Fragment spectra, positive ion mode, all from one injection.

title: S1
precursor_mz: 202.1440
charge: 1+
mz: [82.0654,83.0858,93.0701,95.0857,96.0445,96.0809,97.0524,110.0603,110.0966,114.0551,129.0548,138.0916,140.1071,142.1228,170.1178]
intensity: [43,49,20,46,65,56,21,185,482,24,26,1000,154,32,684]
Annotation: Ion formula C10H20NO3+; adduct and structure open. (p = 1.00). RT 322 s.

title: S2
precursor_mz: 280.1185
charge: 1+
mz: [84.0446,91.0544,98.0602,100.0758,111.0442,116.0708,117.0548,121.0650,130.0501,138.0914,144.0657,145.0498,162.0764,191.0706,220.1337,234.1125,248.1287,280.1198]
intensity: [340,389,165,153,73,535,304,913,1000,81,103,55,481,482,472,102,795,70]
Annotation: Likely formula C14H17NO5 ([M+H]+, ion C14H18NO5+). Class: Carboxylic acids and derivatives. (p = 0.98). RT 324 s.
Ranked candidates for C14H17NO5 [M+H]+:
- 7% 2-[(2-phenylacetyl)amino]hexanedioic acid, O=C(O)CCCC(NC(=O)Cc1ccccc1)C(=O)O
- 3% 5-methoxy-5-oxo-2-[(2-phenylacetyl)amino]pentanoic acid, COC(=O)CCC(NC(=O)Cc1ccccc1)C(=O)O
- 90% none of these

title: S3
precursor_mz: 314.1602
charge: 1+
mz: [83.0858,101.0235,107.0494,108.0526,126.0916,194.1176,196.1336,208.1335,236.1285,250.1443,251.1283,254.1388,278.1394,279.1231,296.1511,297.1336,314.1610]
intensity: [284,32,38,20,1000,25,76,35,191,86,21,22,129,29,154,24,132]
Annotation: Ion formula C15H24NO6+; adduct and structure open. (p = 0.97). RT 324 s.

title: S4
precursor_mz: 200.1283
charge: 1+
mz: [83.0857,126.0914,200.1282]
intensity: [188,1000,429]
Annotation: Likely formula C10H17NO3 ([M+H]+, ion C10H18NO3+). (p = 0.96). RT 325 s.

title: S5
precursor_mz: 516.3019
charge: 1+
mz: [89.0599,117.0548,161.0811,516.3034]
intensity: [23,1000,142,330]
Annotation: Likely formula C22H42O12 ([M+NH4]+, ion C22H46NO12+). (p = 0.98). RT 325 s.

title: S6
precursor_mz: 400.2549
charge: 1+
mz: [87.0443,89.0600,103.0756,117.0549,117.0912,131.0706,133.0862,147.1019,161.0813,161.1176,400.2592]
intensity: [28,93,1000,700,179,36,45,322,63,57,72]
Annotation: Likely formula C17H34O9 ([M+NH4]+, ion C17H38NO9+). Class: Carboxylic acids and derivatives. (p = 0.91). RT 326 s.
Ranked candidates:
- 18% COCCOCCOCCOCCOCCOCCOCCC(=O)OC as [M+NH4]+
- 6% CCOCCOCCOCCOCCOCCOCCOCC(=O)OC as [M+NH4]+
- 5% COCCOCCOCCOCCOCCOCCOCCOCCON as [M+H]+
- 71% none of these

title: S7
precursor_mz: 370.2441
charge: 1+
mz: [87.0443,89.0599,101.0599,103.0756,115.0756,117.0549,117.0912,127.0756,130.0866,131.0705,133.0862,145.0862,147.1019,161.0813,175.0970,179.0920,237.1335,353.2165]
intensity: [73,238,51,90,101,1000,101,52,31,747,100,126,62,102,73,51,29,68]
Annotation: Likely formula C16H32O8 ([M+NH4]+, ion C16H36NO8+). Class: Carboxylic acids and derivatives. (p = 0.97). RT 327 s.

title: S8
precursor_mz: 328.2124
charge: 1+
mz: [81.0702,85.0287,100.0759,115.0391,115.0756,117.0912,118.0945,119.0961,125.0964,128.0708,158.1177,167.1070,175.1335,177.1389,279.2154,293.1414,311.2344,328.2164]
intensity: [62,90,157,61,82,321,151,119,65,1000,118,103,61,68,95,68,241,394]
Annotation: Main product ions: 158.1177 C8H16NO2+, 128.0708 C6H10NO2+, 117.0912 C6H13O2+, 100.0759 C5H10NO+. Ion formula C17H30NO5+; adduct and structure open. Class: Carboxylic acids and derivatives. (p = 1.00). RT 327 s.

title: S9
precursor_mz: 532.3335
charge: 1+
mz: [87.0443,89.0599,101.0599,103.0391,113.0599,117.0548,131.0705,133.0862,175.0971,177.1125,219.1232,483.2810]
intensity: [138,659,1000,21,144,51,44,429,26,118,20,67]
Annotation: Peaks explained: 133.0862 C6H13O3+, 113.0599 C6H9O2+, 101.0599 C5H9O2+, 89.0599 C4H9O2+. Likely formula C23H46O12 ([M+NH4]+, ion C23H50NO12+). (p = 0.95). RT 327 s.
Ranked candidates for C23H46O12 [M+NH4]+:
- 4% COC(=O)CCCOCCOCCOCCOCCOCCOCCOCCOCCOCCO (in silico)
- 4% CCOC(=O)CCOCCOCCOCCOCCOCCOCCOCCOCCOCCO
- 3% OCCOCCOCCOCCOCCOCCOCCOCCOCCOCCOCC1CO1
- 89% none of these

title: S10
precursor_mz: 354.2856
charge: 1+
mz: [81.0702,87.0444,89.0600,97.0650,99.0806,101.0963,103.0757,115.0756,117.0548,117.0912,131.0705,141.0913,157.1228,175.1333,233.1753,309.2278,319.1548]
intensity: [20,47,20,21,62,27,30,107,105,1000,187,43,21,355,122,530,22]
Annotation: Assigned ions: 309.2278 C15H33O6+, 175.1333 C9H19O3+, 131.0705 C6H11O3+, 117.0912 C6H13O2+. Likely formula C17H36O6 ([M+NH4]+, ion C17H40NO6+). (p = 0.95). RT 330 s.
Ranked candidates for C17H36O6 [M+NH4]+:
- 43% CCOCC(C)OCC(C)OCC(C)OCC(C)OCC(C)O
- 11% CCOC(C)COC(C)COC(C)COC(C)COC(C)CO
- 3% CCOCCCOCCCOCCCOCCCOCCCO (in silico)
- 43% none of these

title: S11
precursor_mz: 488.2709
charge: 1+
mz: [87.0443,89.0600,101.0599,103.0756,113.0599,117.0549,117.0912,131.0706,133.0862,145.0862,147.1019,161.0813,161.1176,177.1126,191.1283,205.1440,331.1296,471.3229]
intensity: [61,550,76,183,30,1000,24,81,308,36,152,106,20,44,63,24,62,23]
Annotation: Main product ions: 161.0813 C7H13O4+, 147.1019 C7H15O3+, 133.0862 C6H13O3+, 117.0549 C5H9O3+, 103.0756 C5H11O2+, 89.0600 C4H9O2+. Likely formula C20H38O12 ([M+NH4]+, ion C20H42NO12+). Class: Carboxylic acids and derivatives. (p = 0.96). RT 331 s.
Ranked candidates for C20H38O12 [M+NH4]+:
- 30% O=C(O)CCOCCOCCOCCOCCOCCOCCOCCOCCC(=O)O
- 30% COC(=O)COCCOCCOCCOCCOCCOCCOCCOCC(=O)OC
- 40% none of these

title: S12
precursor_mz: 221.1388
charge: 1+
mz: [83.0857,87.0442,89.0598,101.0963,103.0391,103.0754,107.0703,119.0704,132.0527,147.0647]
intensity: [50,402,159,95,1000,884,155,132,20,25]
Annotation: Likely formula C10H20O5 ([M+H]+, ion C10H21O5+). (p = 0.98). RT 332 s.
Ranked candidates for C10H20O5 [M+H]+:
- 34% 2-[2-(2-butoxyethoxy)ethoxy]acetic acid, CCCCOCCOCCOCC(=O)O
- 66% none of these

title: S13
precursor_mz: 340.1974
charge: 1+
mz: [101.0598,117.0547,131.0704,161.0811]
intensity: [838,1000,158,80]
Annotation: Likely formula C14H26O8 ([M+NH4]+, ion C14H30NO8+). (p = 0.95). RT 332 s.
Ranked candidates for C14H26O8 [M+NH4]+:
- 13% COC(=O)COCCOCCOCCOCCOCC(C)=O (in silico)
- 3% COC(=O)CCOCCOCCOCCOCCC(=O)OC
- 3% O=CCCOCCOCCOCCOCCOCCC(=O)O
- 81% none of these

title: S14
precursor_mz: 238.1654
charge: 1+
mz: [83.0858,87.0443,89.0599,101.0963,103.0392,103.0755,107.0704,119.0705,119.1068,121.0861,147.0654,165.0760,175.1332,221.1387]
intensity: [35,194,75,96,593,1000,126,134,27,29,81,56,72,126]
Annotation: Main product ions: 103.0755 C5H11O2+, 103.0392 C4H7O3+. Ion formula C10H24NO5+; adduct and structure open. Class: Carboxylic acids and derivatives. (p = 0.99). RT 333 s.

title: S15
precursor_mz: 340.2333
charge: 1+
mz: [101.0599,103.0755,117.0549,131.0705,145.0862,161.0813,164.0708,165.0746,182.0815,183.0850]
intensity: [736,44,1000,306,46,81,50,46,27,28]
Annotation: Likely formula C15H30O7 ([M+NH4]+, ion C15H34NO7+). (p = 0.99). RT 334 s.
Ranked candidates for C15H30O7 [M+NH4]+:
- 8% CCCCOCCOCCOCCOCCOCC(=O)OC
- 4% CCOCCOCCOCCOCCOCCC(=O)OCC
- 88% none of these

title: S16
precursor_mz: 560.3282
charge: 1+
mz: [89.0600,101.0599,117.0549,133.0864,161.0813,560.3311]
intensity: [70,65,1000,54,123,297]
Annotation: Likely formula C24H46O13 ([M+NH4]+, ion C24H50NO13+). (p = 0.97). RT 336 s.
Ranked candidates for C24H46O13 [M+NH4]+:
- 10% CCOC(=O)CCOCCOCCOCCOCCOCCOCCOCCOCCOCC(=O)OC
- 4% COC(=O)CCCOCCOCCOCCOCCOCCOCCOCCOCCOCC(=O)OC (in silico)
- 3% COC(=O)COCCOCCOCCOCCOCCOCCOCCOCCOCCOCC(C)=O (in silico)
- 83% none of these

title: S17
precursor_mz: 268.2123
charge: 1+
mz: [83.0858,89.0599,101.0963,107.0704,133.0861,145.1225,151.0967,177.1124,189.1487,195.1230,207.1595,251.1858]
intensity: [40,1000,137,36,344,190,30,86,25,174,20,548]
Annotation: Best structure, with high confidence: Tetraethyleneglycol monobutyl ether, CCCCOCCOCCOCCOCCO (C12H26O5, [M+NH4]+). Class: Organooxygen compounds. (p = 0.92). RT 336 s.
Ranked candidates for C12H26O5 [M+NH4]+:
- 92% Tetraethyleneglycol monobutyl ether, CCCCOCCOCCOCCOCCO
- 8% none of these

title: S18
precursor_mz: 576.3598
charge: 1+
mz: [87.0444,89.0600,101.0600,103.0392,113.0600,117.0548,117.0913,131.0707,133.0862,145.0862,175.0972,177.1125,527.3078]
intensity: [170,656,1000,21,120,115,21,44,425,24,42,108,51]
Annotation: Likely formula C25H50O13 ([M+NH4]+, ion C25H54NO13+). (p = 0.98). RT 337 s.
Ranked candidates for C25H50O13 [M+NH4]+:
- 7% COC(=O)CCCOCCOCCOCCOCCOCCOCCOCCOCCOCCOCCO (in silico)
- 5% CCOC(=O)CCOCCOCCOCCOCCOCCOCCOCCOCCOCCOCCO
- 3% COCCOCCOCCOCCOCCOCCOCCOCCOCCOCCOCCC(=O)OC
- 85% none of these

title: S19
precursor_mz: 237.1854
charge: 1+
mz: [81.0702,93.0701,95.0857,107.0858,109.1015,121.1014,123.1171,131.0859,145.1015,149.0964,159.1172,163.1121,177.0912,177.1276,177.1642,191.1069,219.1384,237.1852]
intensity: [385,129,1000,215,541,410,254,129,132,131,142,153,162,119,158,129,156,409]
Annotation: Peaks explained: 121.1014 C9H13+, 109.1015 C8H13+, 95.0857 C7H11+. Ion formula C15H25O2+; adduct and structure open. (p = 1.00). RT 337 s.

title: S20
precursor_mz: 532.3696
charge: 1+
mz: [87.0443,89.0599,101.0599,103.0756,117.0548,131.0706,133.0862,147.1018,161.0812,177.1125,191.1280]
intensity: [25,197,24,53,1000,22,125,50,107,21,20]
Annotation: Likely formula C24H50O11 ([M+NH4]+, ion C24H54NO11+). Class: Organooxygen compounds. (p = 0.99). RT 338 s.
Ranked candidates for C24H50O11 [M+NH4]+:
- 19% COCCOCCOCCOCCOCCOCCOCCOCCOCCOCCOC(C)C
- 81% none of these

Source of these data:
Source given for the study: environmental samples
Acquired on: Q Exactive
Preparation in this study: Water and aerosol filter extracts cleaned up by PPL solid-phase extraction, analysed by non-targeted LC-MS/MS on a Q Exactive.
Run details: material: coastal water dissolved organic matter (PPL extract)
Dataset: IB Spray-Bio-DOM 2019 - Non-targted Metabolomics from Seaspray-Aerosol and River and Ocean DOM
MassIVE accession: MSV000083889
